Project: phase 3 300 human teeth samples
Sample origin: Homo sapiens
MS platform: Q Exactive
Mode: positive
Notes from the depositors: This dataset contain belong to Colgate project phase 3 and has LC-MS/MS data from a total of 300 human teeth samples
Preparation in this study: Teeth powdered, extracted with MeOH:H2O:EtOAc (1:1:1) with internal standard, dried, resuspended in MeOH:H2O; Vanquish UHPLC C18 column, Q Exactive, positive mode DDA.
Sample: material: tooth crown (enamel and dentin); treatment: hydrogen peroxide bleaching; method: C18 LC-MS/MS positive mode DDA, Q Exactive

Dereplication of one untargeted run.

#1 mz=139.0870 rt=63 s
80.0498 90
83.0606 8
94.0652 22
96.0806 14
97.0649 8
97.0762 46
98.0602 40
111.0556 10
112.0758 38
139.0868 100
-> Ion formula C7H11N2O+; adduct and structure open.
Fragment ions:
139.0868: C7H11N2O+ (precursor)
112.0758: C6H10NO+
111.0556: C5H7N2O+
98.0602: C5H8NO+
97.0762: C5H9N2+
97.0649: C6H9O+
96.0806: C6H10N+
94.0652: C6H8N+
83.0606: C4H7N2+
80.0498: C5H6N+

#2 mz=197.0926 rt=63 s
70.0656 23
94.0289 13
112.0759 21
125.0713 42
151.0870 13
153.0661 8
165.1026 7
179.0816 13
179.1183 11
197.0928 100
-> Ion formula C9H13N2O3+; adduct and structure open.
Fragment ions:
197.0928: C9H13N2O3+ (precursor)
179.0816: C9H11N2O2+
153.0661: C7H9N2O2+
151.0870: C8H11N2O+
125.0713: C6H9N2O+
112.0759: C6H10NO+
94.0289: C5H4NO+
70.0656: C4H8N+

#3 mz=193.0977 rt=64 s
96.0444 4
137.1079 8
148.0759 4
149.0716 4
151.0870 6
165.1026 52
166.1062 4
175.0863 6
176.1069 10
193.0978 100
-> Ion formula C10H13N2O2+; adduct and structure open.
Fragment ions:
193.0978: C10H13N2O2+ (precursor)
175.0863: C10H11N2O+
165.1026: C9H13N2O+
151.0870: C8H11N2O+
149.0716: C8H9N2O+
148.0759: C9H10NO+
137.1079: C8H13N2+
96.0444: C5H6NO+

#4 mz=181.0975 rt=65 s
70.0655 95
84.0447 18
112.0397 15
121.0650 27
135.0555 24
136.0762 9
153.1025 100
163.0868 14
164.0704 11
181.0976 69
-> Ion formula C9H13N2O2+; adduct and structure open.
Fragment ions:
181.0976: C9H13N2O2+ (precursor)
164.0704: C9H10NO2+
163.0868: C9H11N2O+
153.1025: C8H13N2O+
136.0762: C8H10NO+
135.0555: C7H7N2O+
121.0650: C8H9O+
112.0397: C5H6NO2+
84.0447: C4H6NO+
70.0655: C4H8N+

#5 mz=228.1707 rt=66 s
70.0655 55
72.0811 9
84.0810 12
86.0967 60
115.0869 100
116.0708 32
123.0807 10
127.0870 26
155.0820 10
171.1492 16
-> Ion formula C11H22N3O2+; adduct and structure open.
Fragment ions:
171.1492: C9H19N2O+
155.0820: C7H11N2O2+
127.0870: C6H11N2O+
123.0807: C8H11O+
116.0708: C5H10NO2+
115.0869: C5H11N2O+
86.0967: C5H12N+
84.0810: C5H10N+
72.0811: C4H10N+
70.0655: C4H8N+

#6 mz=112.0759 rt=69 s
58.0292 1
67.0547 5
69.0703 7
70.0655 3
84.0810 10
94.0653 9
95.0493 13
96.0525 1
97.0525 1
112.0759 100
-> Ion formula C6H10NO+; adduct and structure open.
Fragment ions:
112.0759: C6H10NO+ (precursor)
95.0493: C6H7O+
94.0653: C6H8N+
84.0810: C5H10N+
70.0655: C4H8N+
69.0703: C5H9+
67.0547: C5H7+
58.0292: C2H4NO+

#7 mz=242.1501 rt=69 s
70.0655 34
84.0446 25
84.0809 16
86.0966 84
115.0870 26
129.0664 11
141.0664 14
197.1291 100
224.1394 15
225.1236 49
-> Ion formula C11H20N3O3+; adduct and structure open. Likely class: Carboxylic acids and derivatives.
Fragment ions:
225.1236: C11H17N2O3+
224.1394: C11H18N3O2+
197.1291: C10H17N2O2+
141.0664: C6H9N2O2+
129.0664: C5H9N2O2+
115.0870: C5H11N2O+
86.0966: C5H12N+
84.0809: C5H10N+
84.0446: C4H6NO+
70.0655: C4H8N+
Ranked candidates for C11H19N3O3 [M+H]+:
CC(C)CC1NC(=O)C(CCC(N)=O)NC1=O 13%
something else 87%

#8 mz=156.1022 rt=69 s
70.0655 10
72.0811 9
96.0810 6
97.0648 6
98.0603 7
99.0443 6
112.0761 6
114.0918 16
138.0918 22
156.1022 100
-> Ion formula C8H14NO2+; adduct and structure open.
Fragment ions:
156.1022: C8H14NO2+ (precursor)
138.0918: C8H12NO+
114.0918: C6H12NO+
112.0761: C6H10NO+
99.0443: C5H7O2+
98.0603: C5H8NO+
97.0648: C6H9O+
96.0810: C6H10N+
72.0811: C4H10N+
70.0655: C4H8N+

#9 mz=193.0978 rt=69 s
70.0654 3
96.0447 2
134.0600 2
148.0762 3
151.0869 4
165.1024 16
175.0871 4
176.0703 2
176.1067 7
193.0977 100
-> Ion formula C10H13N2O2+; adduct and structure open.
Fragment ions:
193.0977: C10H13N2O2+ (precursor)
176.0703: C10H10NO2+
175.0871: C10H11N2O+
165.1024: C9H13N2O+
151.0869: C8H11N2O+
148.0762: C9H10NO+
134.0600: C8H8NO+
96.0447: C5H6NO+
70.0654: C4H8N+

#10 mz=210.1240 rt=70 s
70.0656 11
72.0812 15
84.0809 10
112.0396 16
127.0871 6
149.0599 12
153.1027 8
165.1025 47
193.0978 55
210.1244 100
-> Ion formula C10H16N3O2+; adduct and structure open.
Fragment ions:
210.1244: C10H16N3O2+ (precursor)
193.0978: C10H13N2O2+
165.1025: C9H13N2O+
153.1027: C8H13N2O+
149.0599: C9H9O2+
127.0871: C6H11N2O+
112.0396: C5H6NO2+
84.0809: C5H10N+
72.0812: C4H10N+
70.0656: C4H8N+

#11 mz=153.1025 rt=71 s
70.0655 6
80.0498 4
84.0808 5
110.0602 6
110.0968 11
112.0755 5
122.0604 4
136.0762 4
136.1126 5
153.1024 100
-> Ion formula C8H13N2O+; adduct and structure open.
Fragment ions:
153.1024: C8H13N2O+ (precursor)
136.0762: C8H10NO+
122.0604: C7H8NO+
112.0755: C6H10NO+
110.0968: C7H12N+
110.0602: C6H8NO+
84.0808: C5H10N+
80.0498: C5H6N+
70.0655: C4H8N+

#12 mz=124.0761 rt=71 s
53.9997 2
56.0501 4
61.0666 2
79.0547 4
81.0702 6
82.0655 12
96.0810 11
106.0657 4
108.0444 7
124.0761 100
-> Ion formula C7H10NO+; adduct and structure open.
Fragment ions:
124.0761: C7H10NO+ (precursor)
108.0444: C6H6NO+
106.0657: C7H8N+
96.0810: C6H10N+
82.0655: C5H8N+
81.0702: C6H9+
79.0547: C6H7+
56.0501: C3H6N+

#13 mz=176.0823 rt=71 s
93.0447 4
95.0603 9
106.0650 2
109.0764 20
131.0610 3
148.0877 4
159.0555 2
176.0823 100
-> Ion formula C9H10N3O+; adduct and structure open.
Fragment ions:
176.0823: C9H10N3O+ (precursor)
159.0555: C9H7N2O+
148.0877: C8H10N3+
131.0610: C8H7N2+
109.0764: C6H9N2+
106.0650: C7H8N+
95.0603: C5H7N2+
93.0447: C5H5N2+

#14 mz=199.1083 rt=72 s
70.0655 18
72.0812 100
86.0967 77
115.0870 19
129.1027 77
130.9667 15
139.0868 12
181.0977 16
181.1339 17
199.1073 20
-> Ion formula C9H15N2O3+; adduct and structure open. Likely class: Carboxylic acids and derivatives.
Fragment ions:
199.1073: C9H15N2O3+ (precursor)
181.0977: C9H13N2O2+
139.0868: C7H11N2O+
129.1027: C6H13N2O+
115.0870: C5H11N2O+
86.0967: C5H12N+
72.0812: C4H10N+
70.0655: C4H8N+

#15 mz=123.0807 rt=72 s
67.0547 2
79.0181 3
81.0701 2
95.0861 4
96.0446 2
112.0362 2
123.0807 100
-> Likely formula C8H10O ([M+H]+, ion C8H11O+).
Fragment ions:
123.0807: C8H11O+ (precursor)
95.0861: C7H11+
81.0701: C6H9+
79.0181: C5H3O+
67.0547: C5H7+

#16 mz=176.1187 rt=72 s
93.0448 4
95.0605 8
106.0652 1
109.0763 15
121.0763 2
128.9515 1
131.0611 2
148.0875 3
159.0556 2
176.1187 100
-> Ion formula C10H14N3+; adduct and structure open.
Fragment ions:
176.1187: C10H14N3+ (precursor)
148.0875: C8H10N3+
131.0611: C8H7N2+
121.0763: C7H9N2+
109.0763: C6H9N2+
106.0652: C7H8N+
95.0605: C5H7N2+
93.0448: C5H5N2+

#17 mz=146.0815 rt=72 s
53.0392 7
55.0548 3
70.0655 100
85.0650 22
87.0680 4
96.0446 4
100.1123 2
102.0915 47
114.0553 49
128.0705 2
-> Ion formula C6H12NO3+; adduct and structure open.
Fragment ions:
114.0553: C5H8NO2+
102.0915: C5H12NO+
85.0650: C5H9O+
70.0655: C4H8N+
53.0392: C4H5+

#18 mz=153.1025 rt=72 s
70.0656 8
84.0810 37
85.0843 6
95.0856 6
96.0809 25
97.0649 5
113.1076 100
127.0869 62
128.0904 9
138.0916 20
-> Tentative composition C8H13N2O+.
Fragment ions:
127.0869: C6H11N2O+
97.0649: C6H9O+
96.0809: C6H10N+
95.0856: C7H11+
84.0810: C5H10N+
70.0656: C4H8N+

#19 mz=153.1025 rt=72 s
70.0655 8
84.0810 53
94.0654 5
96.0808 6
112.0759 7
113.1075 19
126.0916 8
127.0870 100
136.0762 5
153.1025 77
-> Tentative composition C8H13N2O+.
Fragment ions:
153.1025: C8H13N2O+ (precursor)
136.0762: C8H10NO+
127.0870: C6H11N2O+
126.0916: C7H12NO+
112.0759: C6H10NO+
96.0808: C6H10N+
94.0654: C6H8N+
84.0810: C5H10N+
70.0655: C4H8N+

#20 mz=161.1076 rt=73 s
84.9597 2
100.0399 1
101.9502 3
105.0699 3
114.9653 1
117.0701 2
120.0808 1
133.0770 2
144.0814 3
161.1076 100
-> Ion formula C10H13N2+; adduct and structure open.
Fragment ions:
161.1076: C10H13N2+ (precursor)
144.0814: C10H10N+
133.0770: C8H9N2+
120.0808: C8H10N+
117.0701: C9H9+
105.0699: C8H9+

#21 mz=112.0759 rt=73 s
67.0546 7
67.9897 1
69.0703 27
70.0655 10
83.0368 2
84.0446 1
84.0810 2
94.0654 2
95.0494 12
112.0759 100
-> Ion formula C6H10NO+; adduct and structure open.
Fragment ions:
112.0759: C6H10NO+ (precursor)
95.0494: C6H7O+
94.0654: C6H8N+
84.0810: C5H10N+
84.0446: C4H6NO+
70.0655: C4H8N+
69.0703: C5H9+
67.0546: C5H7+

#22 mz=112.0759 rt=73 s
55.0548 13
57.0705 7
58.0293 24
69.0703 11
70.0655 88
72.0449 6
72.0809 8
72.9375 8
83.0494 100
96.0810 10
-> Ion formula C6H10NO+; adduct and structure open.
Fragment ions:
83.0494: C5H7O+
72.0449: C3H6NO+
70.0655: C4H8N+
69.0703: C5H9+
58.0293: C2H4NO+
57.0705: C4H9+
55.0548: C4H7+
Ranked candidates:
3-methyl-N-methylidenebut-2-enamide, C=NC(=O)C=C(C)C as [M+H]+ 6%
N-(hydroxymethyl)-3-methylbut-2-enamide, CC(C)=CC(=O)NCO as [M+H-H2O]+ 4%
something else 90%

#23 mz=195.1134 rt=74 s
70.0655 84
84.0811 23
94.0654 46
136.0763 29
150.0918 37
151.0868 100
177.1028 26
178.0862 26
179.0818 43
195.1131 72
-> Ion formula C10H15N2O2+; adduct and structure open.
Fragment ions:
195.1131: C10H15N2O2+ (precursor)
179.0818: C9H11N2O2+
178.0862: C10H12NO2+
177.1028: C10H13N2O+
151.0868: C8H11N2O+
150.0918: C9H12NO+
136.0763: C8H10NO+
94.0654: C6H8N+
84.0811: C5H10N+
70.0655: C4H8N+

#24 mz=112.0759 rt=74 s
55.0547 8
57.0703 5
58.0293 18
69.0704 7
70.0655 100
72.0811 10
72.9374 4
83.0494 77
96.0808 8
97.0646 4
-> Ion formula C6H10NO+; adduct and structure open.
Fragment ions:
83.0494: C5H7O+
70.0655: C4H8N+
69.0704: C5H9+
58.0293: C2H4NO+
57.0703: C4H9+
55.0547: C4H7+
Ranked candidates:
3-methyl-N-methylidenebut-2-enamide, C=NC(=O)C=C(C)C as [M+H]+ 6%
N-(hydroxymethyl)-3-methylbut-2-enamide, CC(C)=CC(=O)NCO as [M+H-H2O]+ 4%
something else 90%

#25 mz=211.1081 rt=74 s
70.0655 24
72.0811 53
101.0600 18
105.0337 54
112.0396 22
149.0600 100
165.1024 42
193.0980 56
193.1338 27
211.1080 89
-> Ion formula C10H15N2O3+; adduct and structure open.
Fragment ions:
211.1080: C10H15N2O3+ (precursor)
193.0980: C10H13N2O2+
165.1024: C9H13N2O+
149.0600: C9H9O2+
112.0396: C5H6NO2+
105.0337: C7H5O+
101.0600: C5H9O2+
72.0811: C4H10N+
70.0655: C4H8N+

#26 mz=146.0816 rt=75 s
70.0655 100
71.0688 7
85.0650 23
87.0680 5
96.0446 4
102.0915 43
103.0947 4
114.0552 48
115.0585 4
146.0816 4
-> Ion formula C6H12NO3+; adduct and structure open.
Fragment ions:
146.0816: C6H12NO3+ (precursor)
114.0552: C5H8NO2+
102.0915: C5H12NO+
96.0446: C5H6NO+
85.0650: C5H9O+
70.0655: C4H8N+

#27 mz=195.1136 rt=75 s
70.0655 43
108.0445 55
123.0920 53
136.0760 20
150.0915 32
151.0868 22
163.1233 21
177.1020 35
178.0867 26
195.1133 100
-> Ion formula C10H15N2O2+; adduct and structure open.
Fragment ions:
195.1133: C10H15N2O2+ (precursor)
178.0867: C10H12NO2+
177.1020: C10H13N2O+
151.0868: C8H11N2O+
150.0915: C9H12NO+
136.0760: C8H10NO+
123.0920: C7H11N2+
108.0445: C6H6NO+
70.0655: C4H8N+
Ranked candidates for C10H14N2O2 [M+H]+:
O=C1C2CCCN2C(=O)C2CCCN12 7%
Laccarin, CC(O)=C1C(O)=NC2C1=NCCC2C 5%
something else 88%

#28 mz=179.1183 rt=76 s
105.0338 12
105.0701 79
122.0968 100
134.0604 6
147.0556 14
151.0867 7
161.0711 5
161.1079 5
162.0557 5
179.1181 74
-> Ion formula C10H15N2O+; adduct and structure open. Likely class: Carboxylic acids and derivatives.
Fragment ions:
179.1181: C10H15N2O+ (precursor)
161.1079: C10H13N2+
151.0867: C8H11N2O+
134.0604: C8H8NO+
122.0968: C8H12N+
105.0701: C8H9+
105.0338: C7H5O+

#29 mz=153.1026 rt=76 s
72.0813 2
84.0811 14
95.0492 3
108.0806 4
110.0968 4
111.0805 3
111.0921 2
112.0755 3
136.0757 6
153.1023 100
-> Ion formula C8H13N2O+; adduct and structure open.
Fragment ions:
153.1023: C8H13N2O+ (precursor)
136.0757: C8H10NO+
112.0755: C6H10NO+
111.0921: C6H11N2+
111.0805: C7H11O+
110.0968: C7H12N+
108.0806: C7H10N+
95.0492: C6H7O+
84.0811: C5H10N+
72.0813: C4H10N+

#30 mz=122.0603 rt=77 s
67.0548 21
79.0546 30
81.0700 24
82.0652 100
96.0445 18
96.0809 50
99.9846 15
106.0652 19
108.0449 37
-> Ion formula C7H8NO+; adduct and structure open.
Fragment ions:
108.0449: C6H6NO+
96.0445: C5H6NO+
79.0546: C6H7+
67.0548: C5H7+
